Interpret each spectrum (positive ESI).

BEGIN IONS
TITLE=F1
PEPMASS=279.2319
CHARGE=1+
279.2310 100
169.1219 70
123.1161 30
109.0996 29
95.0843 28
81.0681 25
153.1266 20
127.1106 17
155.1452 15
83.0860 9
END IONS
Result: Composition C18H31O2+; not identified further. Retention 397 s.
Fragment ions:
- 279.2310: C18H31O2+ (precursor)
- 169.1219: C10H17O2+
- 153.1266: C10H17O+
- 127.1106: C8H15O+
- 123.1161: C9H15+
- 95.0843: C7H11+
- 83.0860: C6H11+

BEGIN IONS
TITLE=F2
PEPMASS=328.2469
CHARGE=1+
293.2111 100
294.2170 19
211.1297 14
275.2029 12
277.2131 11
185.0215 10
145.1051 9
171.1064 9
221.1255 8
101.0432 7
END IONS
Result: Composition C18H34NO4+; not identified further. Retention 347 s.
Fragment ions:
- 293.2111: C18H29O3+

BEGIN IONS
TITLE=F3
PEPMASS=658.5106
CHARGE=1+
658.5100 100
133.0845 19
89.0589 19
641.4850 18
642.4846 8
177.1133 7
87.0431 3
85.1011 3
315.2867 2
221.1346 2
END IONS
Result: Composition C33H72NO11+; not identified further. Likely class: Organooxygen compounds. Retention 418 s.
Fragment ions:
- 658.5100: C33H72NO11+ (precursor)
- 315.2867: C19H39O3+
- 89.0589: C4H9O2+
- 87.0431: C4H7O2+
- 85.1011: C6H13+

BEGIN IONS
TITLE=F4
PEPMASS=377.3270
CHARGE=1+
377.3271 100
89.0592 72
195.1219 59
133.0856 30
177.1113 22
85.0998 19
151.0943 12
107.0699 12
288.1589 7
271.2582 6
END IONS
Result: Likely formula C21H44O5 ([M+H]+, ion C21H45O5+). Likely class: Organooxygen compounds. Retention 424 s.
Fragment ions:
- 377.3271: C21H45O5+ (precursor)
- 195.1219: C8H19O5+
- 107.0699: C4H11O3+
- 85.0998: C6H13+
Possible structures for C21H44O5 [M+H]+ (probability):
- 2-[2-[2-(2-tridecoxyethoxy)ethoxy]ethoxy]ethanol, CCCCCCCCCCCCCOCCOCCOCCOCCO: 43%
- 2-[2-[2-[2-(11-methyldodecoxy)ethoxy]ethoxy]ethoxy]ethanol, CC(C)CCCCCCCCCCOCCOCCOCCOCCO: 5%
- none of these: 52%

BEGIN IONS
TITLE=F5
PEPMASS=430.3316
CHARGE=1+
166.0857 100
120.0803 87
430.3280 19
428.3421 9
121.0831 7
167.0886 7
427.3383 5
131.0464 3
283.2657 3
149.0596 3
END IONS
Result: Likely formula C27H43NO3 ([M+H]+, ion C27H44NO3+). Retention 460 s.
Fragment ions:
- 430.3280: C27H44NO3+ (precursor)
- 166.0857: C9H12NO2+
- 120.0803: C8H10N+

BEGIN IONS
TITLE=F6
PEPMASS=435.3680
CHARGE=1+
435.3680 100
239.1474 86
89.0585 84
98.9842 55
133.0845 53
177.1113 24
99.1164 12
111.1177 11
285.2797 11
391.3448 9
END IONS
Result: Likely formula C24H50O6 ([M+H]+, ion C24H51O6+). Likely class: Organooxygen compounds. Retention 443 s.
Fragment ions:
- 435.3680: C24H51O6+ (precursor)
- 239.1474: C10H23O6+
- 99.1164: C7H15+
Possible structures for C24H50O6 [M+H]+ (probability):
- CCCCCCCCCCCCCCOCCOCCOCCOCCOCCO: 44%
- none of these: 56%

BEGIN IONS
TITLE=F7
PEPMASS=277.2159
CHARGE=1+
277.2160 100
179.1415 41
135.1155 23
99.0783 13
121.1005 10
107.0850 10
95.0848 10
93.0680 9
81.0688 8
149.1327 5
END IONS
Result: Composition C18H29O2+; not identified further. Retention 369 s.
Fragment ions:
- 277.2160: C18H29O2+ (precursor)
- 179.1415: C12H19O+
- 149.1327: C11H17+
- 135.1155: C10H15+
- 121.1005: C9H13+
- 107.0850: C8H11+
- 95.0848: C7H11+
- 81.0688: C6H9+

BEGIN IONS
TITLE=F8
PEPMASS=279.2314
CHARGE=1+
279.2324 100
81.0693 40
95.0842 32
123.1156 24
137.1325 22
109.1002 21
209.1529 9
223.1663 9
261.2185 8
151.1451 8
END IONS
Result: Composition C18H31O2+; not identified further. Likely class: Fatty Acyls. Retention 359 s.
Fragment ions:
- 279.2324: C18H31O2+ (precursor)
- 261.2185: C18H29O+
- 209.1529: C13H21O2+
- 137.1325: C10H17+
- 123.1156: C9H15+
- 109.1002: C8H13+
- 95.0842: C7H11+
- 81.0693: C6H9+

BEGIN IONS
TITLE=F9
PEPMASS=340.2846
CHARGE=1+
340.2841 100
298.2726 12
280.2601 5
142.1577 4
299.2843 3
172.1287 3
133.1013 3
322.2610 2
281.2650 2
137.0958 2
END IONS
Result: Composition C20H38NO3+; not identified further. Retention 406 s.
Fragment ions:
- 340.2841: C20H38NO3+ (precursor)
- 298.2726: C18H36NO2+
- 142.1577: C9H20N+
- 137.0958: C9H13O+

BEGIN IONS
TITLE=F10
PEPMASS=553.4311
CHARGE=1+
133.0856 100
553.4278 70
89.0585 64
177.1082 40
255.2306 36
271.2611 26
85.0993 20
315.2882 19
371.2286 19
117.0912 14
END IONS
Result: Likely formula C29H60O9 ([M+H]+, ion C29H61O9+). Likely class: Organooxygen compounds. Retention 420 s.
Fragment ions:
- 553.4278: C29H61O9+ (precursor)
- 315.2882: C19H39O3+
- 271.2611: C17H35O2+
- 255.2306: C16H31O2+
- 117.0912: C6H13O2+
- 89.0585: C4H9O2+
Possible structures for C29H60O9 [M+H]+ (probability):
- CCCCCCCCCCCCCOCCOCCOCCOCCOCCOCCOCCOCCO: 23%
- none of these: 77%

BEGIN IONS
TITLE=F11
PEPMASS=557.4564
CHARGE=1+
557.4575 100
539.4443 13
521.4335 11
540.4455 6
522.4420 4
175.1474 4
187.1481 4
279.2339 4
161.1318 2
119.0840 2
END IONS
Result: Composition C36H61O4+; not identified further. Retention 361 s.
Fragment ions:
- 557.4575: C36H61O4+ (precursor)
- 539.4443: C36H59O3+
- 522.4420: C36H58O2+•
- 521.4335: C36H57O2+
- 187.1481: C14H19+
- 175.1474: C13H19+
- 161.1318: C12H17+
- 119.0840: C9H11+

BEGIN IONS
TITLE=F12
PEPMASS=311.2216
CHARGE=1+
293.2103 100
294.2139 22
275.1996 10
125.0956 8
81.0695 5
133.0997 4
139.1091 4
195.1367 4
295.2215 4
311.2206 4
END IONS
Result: Composition C18H31O4+; not identified further. Retention 335 s.
Fragment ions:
- 311.2206: C18H31O4+ (precursor)
- 293.2103: C18H29O3+
- 275.1996: C18H27O2+
- 195.1367: C12H19O2+
- 125.0956: C8H13O+
- 81.0695: C6H9+

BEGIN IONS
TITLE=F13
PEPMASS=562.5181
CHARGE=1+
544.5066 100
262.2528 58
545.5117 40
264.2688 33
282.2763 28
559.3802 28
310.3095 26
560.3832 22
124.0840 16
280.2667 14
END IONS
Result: ceramide; Cer 36:3;O2; C36H67NO3; [M+H]+. Only the total of carbons and double bonds is known. Retention 569 s.
Fragment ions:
- 544.5066: C36H66NO2+
- 310.3095: C20H40NO+
- 282.2763: C18H36NO+
- 264.2688: C18H34N+
- 262.2528: C18H32N+

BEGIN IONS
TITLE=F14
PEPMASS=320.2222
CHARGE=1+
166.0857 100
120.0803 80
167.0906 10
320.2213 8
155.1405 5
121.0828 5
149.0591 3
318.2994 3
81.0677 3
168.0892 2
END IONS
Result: Phe-C10:0, C19H29NO3, [M+H]+, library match (level 2). SMILES C(=O)(O)C(Cc1ccccc1)NC(=O)CCCCCCCCC. Retention 349 s.
Fragment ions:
- 320.2213: C19H30NO3+ (precursor)
- 166.0857: C9H12NO2+ from *NC(Cc1ccccc1)C(=O)O
- 149.0591: C9H9O2+ from *C(Cc1ccccc1)C(=O)O
- 120.0803: C8H10N+ phenylalanine immonium

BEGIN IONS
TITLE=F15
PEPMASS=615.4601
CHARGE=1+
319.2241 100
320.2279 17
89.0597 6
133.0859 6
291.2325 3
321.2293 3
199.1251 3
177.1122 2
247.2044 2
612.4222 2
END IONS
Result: Composition C36H64NaO6+; not identified further. Retention 386 s.

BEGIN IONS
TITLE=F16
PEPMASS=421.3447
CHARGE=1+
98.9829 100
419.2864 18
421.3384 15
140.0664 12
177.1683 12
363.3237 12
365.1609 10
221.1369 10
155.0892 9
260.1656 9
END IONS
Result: Composition C28H46NaO+; not identified further. Another ion of the same compound would help confirm this. Retention 524 s.

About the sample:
Organism: Homo sapiens
Acquired on: maXis
Study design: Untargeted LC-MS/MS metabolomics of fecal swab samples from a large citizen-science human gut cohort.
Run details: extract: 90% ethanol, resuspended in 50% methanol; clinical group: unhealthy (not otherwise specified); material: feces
Study: AmericanGut3K dataset
MassIVE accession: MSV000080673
